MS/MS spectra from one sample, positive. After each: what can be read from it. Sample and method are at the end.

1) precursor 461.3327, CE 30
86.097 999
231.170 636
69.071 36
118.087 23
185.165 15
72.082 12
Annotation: Ion formula C22H45N4O6+; adduct and structure open. Likely class: Carboxylic acids and derivatives.
Annotated peaks: 231.170: C11H23N2O3+; 86.097: C5H12N+

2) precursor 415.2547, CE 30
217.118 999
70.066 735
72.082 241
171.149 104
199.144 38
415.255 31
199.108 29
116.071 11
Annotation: C19H35N4O6+; most likely C19H34N4O6 as [M+H]+. No structure assigned.
Chance of each structure for C19H34N4O6 [M+H]+: CC(C)C(N)C(=O)NC(C(=O)N1CCCC1C(=O)NC(C(=O)O)C(C)O)C(C)C (in silico) (0.20); other (0.80)
Annotated peaks: 415.255: C19H35N4O6+ (precursor); 217.118: C9H17N2O4+ (C10H18N2O2 lost); 171.149: C9H19N2O+; 72.082: C4H10N+; 70.066: C4H8N+

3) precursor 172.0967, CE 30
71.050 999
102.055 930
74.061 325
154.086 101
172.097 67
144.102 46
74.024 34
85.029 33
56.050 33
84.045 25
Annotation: C8H14NO3+; most likely C8H13NO3 as [M+H]+. No structure assigned. Likely class: Carboxylic acids and derivatives.
Chance of each structure for C8H13NO3 [M+H]+: C4-homoserine lactone, CCCC(=O)NC1CCOC1=O (0.48); CCCC(=O)N1CCC(O)C1=O (in silico) (0.06); CCCC(=O)NC1C(=O)OC1C (in silico) (0.04); N-[(2R)-1,4-dioxobutan-2-yl]butanamide, CCCC(=O)NC(C=O)CC=O (0.04); other (0.38)
Annotated peaks: 172.097: C8H14NO3+ (precursor); 154.086: C8H12NO2+ (H2O lost); 144.102: C7H14NO2+ (CO lost); 102.055: C4H8NO2+ (C4H6O lost); 74.061: C3H8NO+ (C5H6O2 lost); 71.050: C4H7O+ (C4H7NO2 lost)

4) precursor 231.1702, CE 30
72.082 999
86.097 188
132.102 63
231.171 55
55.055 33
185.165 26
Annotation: Ion formula C11H23N2O3+; adduct and structure open. Likely class: Carboxylic acids and derivatives.
Annotated peaks: 231.171: C11H23N2O3+ (precursor); 132.102: C6H14NO2+ (C5H9NO lost); 86.097: C5H12N+ (C6H11NO3 lost); 72.082: C4H10N+ (C7H13NO3 lost)

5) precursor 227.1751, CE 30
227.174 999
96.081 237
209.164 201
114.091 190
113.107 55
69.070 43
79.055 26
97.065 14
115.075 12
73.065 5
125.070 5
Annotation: Ion formula C12H23N2O2+; adduct and structure open.
Annotated peaks: 227.174: C12H23N2O2+ (precursor); 115.075: C6H11O2+ (C6H12N2 lost); 114.091: C6H12NO+ (C6H11NO lost); 113.107: C6H13N2+ (C6H10O2 lost); 97.065: C6H9O+ (C6H14N2O lost); 96.081: C6H10N+ (C6H13NO2 lost); 79.055: C6H7+ (C6H16N2O2 lost); 69.070: C5H9+ (C7H14N2O2 lost)

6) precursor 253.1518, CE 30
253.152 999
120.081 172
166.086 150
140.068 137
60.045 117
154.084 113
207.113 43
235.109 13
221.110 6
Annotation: C11H22N2NaO3+; most likely C11H22N2O3 as [M+Na]+. No structure assigned. Likely class: Carboxylic acids and derivatives.
Chance of each structure for C11H22N2O3 [M+Na]+: ValylIsoleucine, CCC(C)C(NC(=O)C(N)C(C)C)C(=O)O (0.05); Valylleucine, CC(C)CC(NC(=O)C(N)C(C)C)C(=O)O (0.04); H-Ile-Val-OH, CCC(C)C(N)C(=O)NC(C(=O)O)C(C)C (0.03); Leucylvaline, CC(C)CC(N)C(=O)NC(C(=O)O)C(C)C (0.03); other (0.85)
Annotated peaks: 253.152: C11H22N2NaO3+ (precursor); 166.086: C9H12NO2+ (C2H10NNaO lost); 154.084: C6H13NNaO2+ (C5H9NO lost); 140.068: C5H11NNaO2+ (C6H11NO lost); 120.081: C8H10N+ (C3H12NNaO3 lost); 60.045: C2H6NO+ (C9H16NNaO2 lost)

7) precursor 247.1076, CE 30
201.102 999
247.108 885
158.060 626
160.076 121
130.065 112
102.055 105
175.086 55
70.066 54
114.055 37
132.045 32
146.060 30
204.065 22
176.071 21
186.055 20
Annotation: Ion formula C13H15N2O3+; adduct and structure open. Likely class: Carboxylic acids and derivatives.
Annotated peaks: 247.108: C13H15N2O3+ (precursor); 201.102: C12H13N2O+ (CH2O2 lost); 175.086: C10H11N2O+ (C3H4O2 lost); 160.076: C10H10NO+ (C3H5NO2 lost); 158.060: C10H8NO+ (C3H7NO2 lost); 130.065: C9H8N+ (C4H7NO3 lost); 102.055: C4H8NO2+ (C9H7NO lost); 70.066: C4H8N+ (C9H7NO3 lost)

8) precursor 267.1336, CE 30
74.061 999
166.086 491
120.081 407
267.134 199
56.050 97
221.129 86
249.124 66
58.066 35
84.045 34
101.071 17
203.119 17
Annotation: [M+H]+, C13H18N2O4, CC(O)C(N)C(=O)NC(Cc1ccccc1)C(=O)O, H-Thr-Phe-OH [level 2]. Belongs to Organic acids and derivatives > Carboxylic acids and derivatives. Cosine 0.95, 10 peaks.
Annotated peaks: 267.134: C13H19N2O4+ (precursor); 249.124: C13H17N2O3+ (H2O lost); 221.129: C12H17N2O2+ (CH2O2 lost); 203.119: C12H15N2O+ (CH2O2 + H2O lost); 166.086: C9H12NO2+ from *NC(Cc1ccccc1)C(=O)O; 120.081: C8H10N+ phenylalanine immonium; 101.071: C4H9N2O+ (C9H10O3 lost); 84.045: C4H6NO+ (C9H13NO3 lost); 74.061: C3H8NO+ (C10H11NO3 lost); 58.066: C3H8N+; 56.050: C3H6N+

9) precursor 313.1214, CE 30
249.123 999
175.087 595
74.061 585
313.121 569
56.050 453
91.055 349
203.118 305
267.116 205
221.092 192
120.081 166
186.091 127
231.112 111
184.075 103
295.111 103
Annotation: C14H21N2O4S+; most likely C14H20N2O4S as [M+H]+. No structure assigned. Likely class: Carboxylic acids and derivatives.
Chance of each structure for C14H20N2O4S [M+H]+: CS(=O)CCC(N)C(=O)NC(Cc1ccccc1)C(=O)O (in silico) (0.22); other (0.78)
Annotated peaks: 313.121: C14H21N2O4S+ (precursor); 267.116: C13H19N2O2S+ (CH2O2 lost); 249.123: C13H17N2O3+ (CH4OS lost); 221.092: C11H13N2O3+ (C3H8OS lost); 203.118: C12H15N2O+ (C2H6O3S lost); 186.091: C12H12NO+ (C2H9NO3S lost); 184.075: C12H10NO+ (C2H11NO3S lost); 175.087: C10H11N2O+ (C4H10O3S lost); 120.081: C8H10N+ (C6H11NO4S lost); 91.055: C7H7+; 74.061: C3H8NO+; 56.050: C3H6N+

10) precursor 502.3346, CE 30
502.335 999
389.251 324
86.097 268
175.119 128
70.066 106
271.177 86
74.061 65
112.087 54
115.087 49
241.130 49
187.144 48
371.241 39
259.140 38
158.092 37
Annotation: C22H44N7O6+; most likely C22H43N7O6 as [M+H]+. No structure assigned.
Annotated peaks: 502.335: C22H44N7O6+ (precursor); 389.251: C16H33N6O5+ (C6H11NO lost); 371.241: C16H31N6O4+ (C6H13NO2 lost); 271.177: C12H23N4O3+; 259.140: C10H19N4O4+; 241.130: C10H17N4O3+; 187.144: C9H19N2O2+; 175.119: C6H15N4O2+; 158.092: C6H12N3O2+; 115.087: C5H11N2O+; 112.087: C5H10N3+; 86.097: C5H12N+; 74.061: C3H8NO+; 70.066: C4H8N+

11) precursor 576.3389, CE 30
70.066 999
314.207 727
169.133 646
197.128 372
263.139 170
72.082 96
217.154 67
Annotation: C29H46N5O7+; most likely C29H45N5O7 as [M+H]+. No structure assigned. Likely class: Polypeptides.
Chance of each structure for C29H45N5O7 [M+H]+: CC(C)C(NC(=O)C(NC(=O)C1CCCN1C(=O)C(NC(=O)C(N)Cc1ccc(O)cc1)C(C)C)C(C)C)C(=O)O (in silico) (0.07); CC(C)C(N)C(=O)NC(Cc1ccc(O)cc1)C(=O)N1CCCC1C(=O)NC(C(=O)NC(C(=O)O)C(C)C)C(C)C (in silico) (0.03); other (0.90)
Annotated peaks: 314.207: C15H28N3O4+; 263.139: C14H19N2O3+; 217.154: C10H21N2O3+; 197.128: C10H17N2O2+; 169.133: C9H17N2O+; 72.082: C4H10N+; 70.066: C4H8N+

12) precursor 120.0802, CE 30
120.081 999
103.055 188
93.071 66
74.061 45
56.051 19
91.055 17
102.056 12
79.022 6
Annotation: Ion formula C8H10N+; adduct and structure open. May be an in-source fragment.
Annotated peaks: 120.081: C8H10N+ (precursor); 103.055: C8H7+ (NH3 lost); 93.071: C7H9+ (HCN lost); 91.055: C7H7+ (CH3N lost); 56.051: C3H6N+ (C5H4 lost)

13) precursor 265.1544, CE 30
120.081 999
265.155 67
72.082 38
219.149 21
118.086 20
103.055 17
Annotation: Ion formula C14H21N2O3+; adduct and structure open. Likely class: Carboxylic acids and derivatives.
Annotated peaks: 265.155: C14H21N2O3+ (precursor); 120.081: C8H10N+ (C6H11NO3 lost)

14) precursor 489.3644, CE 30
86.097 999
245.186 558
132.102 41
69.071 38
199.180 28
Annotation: Ion formula C24H49N4O6+; adduct and structure open. Likely class: Carboxylic acids and derivatives.
Annotated peaks: 245.186: C12H25N2O3+; 132.102: C6H14NO2+; 86.097: C5H12N+

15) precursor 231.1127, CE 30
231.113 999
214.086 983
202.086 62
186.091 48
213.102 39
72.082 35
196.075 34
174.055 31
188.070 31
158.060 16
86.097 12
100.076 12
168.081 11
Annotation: C13H15N2O2+; most likely C13H14N2O2 as [M+H]+. No structure assigned.
Annotated peaks: 231.113: C13H15N2O2+ (precursor); 214.086: C13H12NO2+ (NH3 lost); 202.086: C12H12NO2+ (CH3N lost); 186.091: C12H12NO+ (CH3NO lost)

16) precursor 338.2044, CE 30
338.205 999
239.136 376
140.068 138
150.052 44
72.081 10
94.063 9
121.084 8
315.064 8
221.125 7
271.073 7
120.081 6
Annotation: C15H29N3NaO4+; most likely C15H29N3O4 as [M+Na]+. No structure assigned.
Chance of each structure for C15H29N3O4 [M+Na]+: CC(C)C(N)C(=O)NC(C(=O)NC(C(=O)O)C(C)C)C(C)C (0.35); other (0.65)
Annotated peaks: 338.205: C15H29N3NaO4+ (precursor); 239.136: C10H20N2NaO3+ (C5H9NO lost); 140.068: C5H11NNaO2+ (C10H18N2O2 lost)

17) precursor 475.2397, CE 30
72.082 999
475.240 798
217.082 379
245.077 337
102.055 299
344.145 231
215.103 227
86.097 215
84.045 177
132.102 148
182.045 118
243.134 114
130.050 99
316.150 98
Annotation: C20H35N4O9+; most likely C20H34N4O9 as [M+H]+. No structure assigned. Likely class: Polypeptides.
Chance of each structure for C20H34N4O9 [M+H]+: CC(C)CC(NC(=O)C(CCC(=O)O)NC(=O)C(CC(=O)O)NC(=O)C(N)C(C)C)C(=O)O (in silico) (0.05); CCC(C)C(NC(=O)C(CCC(=O)O)NC(=O)C(CC(=O)O)NC(=O)C(N)C(C)C)C(=O)O (in silico) (0.05); other (0.90)
Annotated peaks: 475.240: C20H35N4O9+ (precursor); 344.145: C14H22N3O7+ (C6H13NO2 lost); 316.150: C13H22N3O6+ (C7H13NO3 lost); 245.077: C9H13N2O6+; 243.134: C11H19N2O4+; 217.082: C8H13N2O5+; 215.103: C9H15N2O4+; 182.045: C8H8NO4+; 132.102: C6H14NO2+; 130.050: C5H8NO3+; 102.055: C4H8NO2+; 86.097: C5H12N+; 84.045: C4H6NO+; 72.082: C4H10N+

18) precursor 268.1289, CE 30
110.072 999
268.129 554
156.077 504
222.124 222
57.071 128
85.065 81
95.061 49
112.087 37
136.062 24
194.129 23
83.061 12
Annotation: C12H18N3O4+; most likely C12H17N3O4 as [M+H]+. No structure assigned. Likely class: Carboxylic acids and derivatives.
Annotated peaks: 268.129: C12H18N3O4+ (precursor); 222.124: C11H16N3O2+ (CH2O2 lost); 156.077: C6H10N3O2+ (C6H8O2 lost); 110.072: C5H8N3+ (C7H10O4 lost); 95.061: C5H7N2+ (C7H11NO4 lost); 85.065: C5H9O+ (C7H9N3O3 lost); 57.071: C4H9+

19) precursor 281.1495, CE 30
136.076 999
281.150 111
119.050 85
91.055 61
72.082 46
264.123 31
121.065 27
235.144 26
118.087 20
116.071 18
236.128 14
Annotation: [M+H]+ of Tyrosyl-Valine (C14H20N2O4); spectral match. CC(C)C(NC(=O)C(N)Cc1ccc(O)cc1)C(=O)O. Class: Carboxylic acids and derivatives. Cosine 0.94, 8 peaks.
Annotated peaks: 281.150: C14H21N2O4+ (precursor); 264.123: C14H18NO4+ (NH3 lost); 236.128: C13H18NO3+ (CH3NO lost); 235.144: C13H19N2O2+ (CH2O2 lost); 136.076: C8H10NO+ tyrosine immonium; 121.065: C8H9O+ (C6H12N2O3 lost); 119.050: C8H7O+ (C6H14N2O3 lost); 118.087: C5H12NO2+ from *NC(C(=O)O)C(C)C; 116.071: C5H10NO2+ from *NC(C(=O)O)C(C)C; 91.055: C7H7+ benzyl/tropylium; 72.082: C4H10N+ valine immonium

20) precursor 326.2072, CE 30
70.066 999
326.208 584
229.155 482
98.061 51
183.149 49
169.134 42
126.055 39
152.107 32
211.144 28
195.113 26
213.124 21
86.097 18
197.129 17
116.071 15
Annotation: C16H28N3O4+; most likely C16H27N3O4 as [M+H]+. No structure assigned.
Chance of each structure for C16H27N3O4 [M+H]+: Pro-Ile-Pro, CCC(C)C(NC(=O)C1CCCN1)C(=O)N1CCCC1C(=O)O (0.15); Ile-Pro-Pro, CCC(C)C(N)C(=O)N1CCCC1C(=O)N1CCCC1C(=O)O (0.08); Pro-Leu-Pro, CC(C)CC(NC(=O)C1CCCN1)C(=O)N1CCCC1C(=O)O (0.07); other (0.70)
Annotated peaks: 326.208: C16H28N3O4+ (precursor); 229.155: C11H21N2O3+ (C5H7NO lost); 183.149: C10H19N2O+ (C6H9NO3 lost); 169.134: C9H17N2O+ (C7H11NO3 lost); 98.061: C5H8NO+; 70.066: C4H8N+

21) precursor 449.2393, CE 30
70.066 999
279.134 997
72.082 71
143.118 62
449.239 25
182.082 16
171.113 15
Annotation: C22H33N4O6+; most likely C22H32N4O6 as [M+H]+. No structure assigned. Likely class: Polypeptides.
Chance of each structure for C22H32N4O6 [M+H]+: CCC(C)C(NC(=O)CN)C(=O)N1CCCC1C(=O)NC(Cc1ccc(O)cc1)C(=O)O (in silico) (0.09); CC(C)CC(NC(=O)CN)C(=O)N1CCCC1C(=O)NC(Cc1ccc(O)cc1)C(=O)O (in silico) (0.03); other (0.88)
Annotated peaks: 449.239: C22H33N4O6+ (precursor); 279.134: C14H19N2O4+ (C8H14N2O2 lost); 143.118: C7H15N2O+; 72.082: C4H10N+; 70.066: C4H8N+

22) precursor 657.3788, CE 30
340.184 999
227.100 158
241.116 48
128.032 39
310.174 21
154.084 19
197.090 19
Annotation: Ion formula C28H54N6NaO10+; adduct and structure open.
Annotated peaks: 340.184: C14H27N3NaO5+; 241.116: C9H18N2NaO4+; 227.100: C8H16N2NaO4+

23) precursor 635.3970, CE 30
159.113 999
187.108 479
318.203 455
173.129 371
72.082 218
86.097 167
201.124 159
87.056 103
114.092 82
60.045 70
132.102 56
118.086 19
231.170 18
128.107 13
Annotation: Ion formula C28H55N6O10+; adduct and structure open.
Annotated peaks: 318.203: C14H28N3O5+; 201.124: C9H17N2O3+; 187.108: C8H15N2O3+; 173.129: C8H17N2O2+; 159.113: C7H15N2O2+; 132.102: C6H14NO2+; 114.092: C6H12NO+; 87.056: C3H7N2O+; 86.097: C5H12N+; 72.082: C4H10N+; 60.045: C2H6NO+

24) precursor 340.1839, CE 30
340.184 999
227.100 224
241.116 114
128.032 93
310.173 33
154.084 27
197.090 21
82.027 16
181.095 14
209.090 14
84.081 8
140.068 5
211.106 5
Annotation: C14H27N3NaO5+; most likely C14H27N3O5 as [M+Na]+. No structure assigned.
Chance of each structure for C14H27N3O5 [M+Na]+: Val-Ser-Leu, CC(C)CC(NC(=O)C(CO)NC(=O)C(N)C(C)C)C(=O)O (0.13); Val-Ser-Ile, CCC(C)C(NC(=O)C(CO)NC(=O)C(N)C(C)C)C(=O)O (0.05); Ser-Val-Leu, CC(C)CC(NC(=O)C(NC(=O)C(N)CO)C(C)C)C(=O)O (0.04); other (0.78)
Annotated peaks: 340.184: C14H27N3NaO5+ (precursor); 310.173: C13H25N3NaO4+ (CH2O lost); 241.116: C9H18N2NaO4+ (C5H9NO lost); 227.100: C8H16N2NaO4+ (C6H11NO lost); 209.090: C8H14N2NaO3+ (C6H13NO2 lost); 197.090: C7H14N2NaO3+ (C7H13NO2 lost); 181.095: C7H14N2NaO2+ (C7H13NO3 lost); 154.084: C6H13NNaO2+ (C8H14N2O3 lost); 128.032: C3H7NNaO3+; 82.027: C2H5NNaO+

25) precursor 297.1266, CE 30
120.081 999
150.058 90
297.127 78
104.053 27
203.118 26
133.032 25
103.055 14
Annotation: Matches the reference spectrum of H-Phe-Met-OH. Formula C14H20N2O3S, ion [M+H]+, structure CSCCC(NC(=O)C(N)Cc1ccccc1)C(=O)O. (Organic acids and derivatives / Carboxylic acids and derivatives). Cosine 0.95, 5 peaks.
Annotated peaks: 297.127: C14H21N2O3S+ (precursor); 203.118: C12H15N2O+ (C2H6O2S lost); 150.058: C5H12NO2S+ from *NC(CCSC)C(=O)O; 133.032: C5H9O2S+ from *C(CCSC)C(=O)O; 120.081: C8H10N+ phenylalanine immonium; 104.053: C4H10NS+ (C10H11NO3 lost); 103.055: C8H7+ (C6H14N2O3S lost)

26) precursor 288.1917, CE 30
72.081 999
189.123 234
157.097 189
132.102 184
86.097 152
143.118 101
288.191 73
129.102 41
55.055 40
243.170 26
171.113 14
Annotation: C13H26N3O4+; most likely C13H25N3O4 as [M+H]+. No structure assigned. Likely class: Polypeptides.
Chance of each structure for C13H25N3O4 [M+H]+: Val-Gly-Ile, CCC(C)C(NC(=O)CNC(=O)C(N)C(C)C)C(=O)O (0.36); Val-Gly-Leu, CC(C)CC(NC(=O)CNC(=O)C(N)C(C)C)C(=O)O (0.09); other (0.55)
Annotated peaks: 288.191: C13H26N3O4+ (precursor); 189.123: C8H17N2O3+ (C5H9NO lost); 157.097: C7H13N2O2+ (C6H13NO2 lost); 143.118: C7H15N2O+ (C6H11NO3 lost); 132.102: C6H14NO2+ (C7H12N2O2 lost); 129.102: C6H13N2O+ (C7H13NO3 lost); 86.097: C5H12N+; 72.081: C4H10N+

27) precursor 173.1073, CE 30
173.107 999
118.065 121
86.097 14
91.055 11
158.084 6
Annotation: Ion formula C11H13N2+; adduct and structure open.
Annotated peaks: 173.107: C11H13N2+ (precursor); 118.065: C8H8N+ (C3H5N lost); 91.055: C7H7+ (C4H6N2 lost)

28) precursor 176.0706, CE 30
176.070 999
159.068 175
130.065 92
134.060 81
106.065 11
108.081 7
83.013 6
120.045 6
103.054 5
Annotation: C10H10NO2+; most likely C10H9NO2 as [M+H]+. No structure assigned.
Chance of each structure for C10H9NO2 [M+H]+: 1-hydroxy-4-methylquinolin-2-one, Cc1cc(=O)n(O)c2ccccc12 (0.08); 6-Methoxyquinoline N-oxide, COc1ccc2c(ccc[n+]2[O-])c1 (0.07); other (0.85)
Annotated peaks: 176.070: C10H10NO2+ (precursor); 159.068: C10H9NO+•; 134.060: C8H8NO+ (C2H2O lost); 130.065: C9H8N+ (CH2O2 lost); 106.065: C7H8N+ (C3H2O2 lost)

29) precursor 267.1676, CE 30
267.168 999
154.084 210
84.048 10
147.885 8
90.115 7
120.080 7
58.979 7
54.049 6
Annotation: C12H24N2NaO3+; most likely C12H24N2O3 as [M+Na]+. No structure assigned. Likely class: Carboxylic acids and derivatives.
Chance of each structure for C12H24N2O3 [M+Na]+: Leucylleucine, CC(C)CC(N)C(=O)NC(CC(C)C)C(=O)O (0.32); other (0.68)
Annotated peaks: 267.168: C12H24N2NaO3+ (precursor); 154.084: C6H13NNaO2+ (C6H11NO lost)

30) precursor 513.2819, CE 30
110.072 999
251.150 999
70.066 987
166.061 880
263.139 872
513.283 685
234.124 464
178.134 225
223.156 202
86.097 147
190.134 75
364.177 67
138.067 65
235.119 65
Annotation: C26H37N6O5+; most likely C26H36N6O5 as [M+H]+. No structure assigned. Likely class: Polypeptides.
Chance of each structure for C26H36N6O5 [M+H]+: Angiotensin I/II (5-8), CCC(C)C(N)C(=O)NC(Cc1cnc[nH]1)C(=O)N1CCCC1C(=O)NC(Cc1ccccc1)C(=O)O (0.34); CC(C)CC(N)C(=O)NC(Cc1cnc[nH]1)C(=O)N1CCCC1C(=O)NC(Cc1ccccc1)C(=O)O (in silico) (0.11); other (0.55)
Annotated peaks: 513.283: C26H37N6O5+ (precursor); 364.177: C20H22N5O2+ (C6H15NO3 lost); 263.139: C14H19N2O3+; 251.150: C12H19N4O2+; 235.119: C11H15N4O2+; 234.124: C12H16N3O2+; 223.156: C11H19N4O+; 190.134: C11H16N3+; 178.134: C10H16N3+; 166.061: C7H8N3O2+; 138.067: C6H8N3O+; 110.072: C5H8N3+; 86.097: C5H12N+; 70.066: C4H8N+

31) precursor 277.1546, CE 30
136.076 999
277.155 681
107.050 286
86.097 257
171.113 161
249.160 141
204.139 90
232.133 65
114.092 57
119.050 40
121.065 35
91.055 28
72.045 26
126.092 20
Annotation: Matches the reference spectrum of Cyclo(Tyr-Leu). Formula C15H20N2O3, ion [M+H]+, structure CC(C)CC1NC(=O)C(Cc2ccc(O)cc2)NC1=O. Stereochemistry is not determined. Class: Organic acids and derivatives > Carboxylic acids and derivatives.
Annotated peaks: 277.155: C15H21N2O3+ (precursor); 249.160: C14H21N2O2+ (CO lost); 232.133: C14H18NO2+ (CH3NO lost); 204.139: C13H18NO+ (C2H3NO2 lost); 171.113: C8H15N2O2+ (C7H6O lost); 136.076: C8H10NO+ (C7H11NO2 lost); 126.092: C7H12NO+ (C8H9NO2 lost); 121.065: C8H9O+ (C7H12N2O2 lost); 119.050: C8H7O+ (C7H14N2O2 lost); 114.092: C6H12NO+ (C9H9NO2 lost); 107.050: C7H7O+ (C8H14N2O2 lost); 91.055: C7H7+ (C8H14N2O3 lost); 86.097: C5H12N+ (C10H9NO3 lost); 72.045: C3H6NO+

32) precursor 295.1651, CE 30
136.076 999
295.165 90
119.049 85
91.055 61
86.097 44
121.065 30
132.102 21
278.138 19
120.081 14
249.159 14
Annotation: [M+H]+ of C15H22N2O4: H-Tyr-Leu-OH, CC(C)CC(NC(=O)C(N)Cc1ccc(O)cc1)C(=O)O, or an isomer much like it. Likely class: Carboxylic acids and derivatives.
Chance of each structure for C15H22N2O4 [M+H]+: H-Tyr-Leu-OH, CC(C)CC(NC(=O)C(N)Cc1ccc(O)cc1)C(=O)O (0.40); H-Tyr-Ile-OH, CCC(C)C(NC(=O)C(N)Cc1ccc(O)cc1)C(=O)O (0.09); other (0.51)
Annotated peaks: 295.165: C15H23N2O4+ (precursor); 136.076: C8H10NO+ (C7H13NO3 lost); 119.049: C8H7O+ (C7H16N2O3 lost); 91.055: C7H7+; 86.097: C5H12N+

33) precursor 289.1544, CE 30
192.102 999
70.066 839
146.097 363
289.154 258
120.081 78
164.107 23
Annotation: C16H21N2O3+; most likely C16H20N2O3 as [M+H]+. No structure assigned. Likely class: Carboxylic acids and derivatives.
Annotated peaks: 289.154: C16H21N2O3+ (precursor); 192.102: C11H14NO2+ (C5H7NO lost); 146.097: C10H12N+ (C6H9NO3 lost); 120.081: C8H10N+ (C8H11NO3 lost); 70.066: C4H8N+
